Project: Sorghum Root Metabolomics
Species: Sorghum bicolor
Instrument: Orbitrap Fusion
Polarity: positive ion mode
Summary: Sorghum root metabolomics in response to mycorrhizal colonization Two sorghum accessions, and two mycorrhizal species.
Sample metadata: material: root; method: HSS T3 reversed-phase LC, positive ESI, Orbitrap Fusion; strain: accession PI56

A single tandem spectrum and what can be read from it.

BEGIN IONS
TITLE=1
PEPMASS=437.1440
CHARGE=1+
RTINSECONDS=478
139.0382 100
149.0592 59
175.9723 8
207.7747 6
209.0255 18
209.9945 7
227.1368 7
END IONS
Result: The ion is C21H25O10+.
Annotated peaks: m/z 139.0382 C7H7O3+; m/z 149.0592 C9H9O2+
Ranked candidates for C21H24O10 [M+H]+: epiafzelechin 3-o-beta-d-allopyranoside, OCC1OC(OC2Cc3c(O)cc(O)cc3OC2c2ccc(O)cc2)C(O)C(O)C1O, p=8%; OCC1OC(Oc2cc(O)c3c(c2)OC(c2ccc(O)cc2)C(O)C3)C(O)C(O)C1O, p=5%; none of these, p=87%
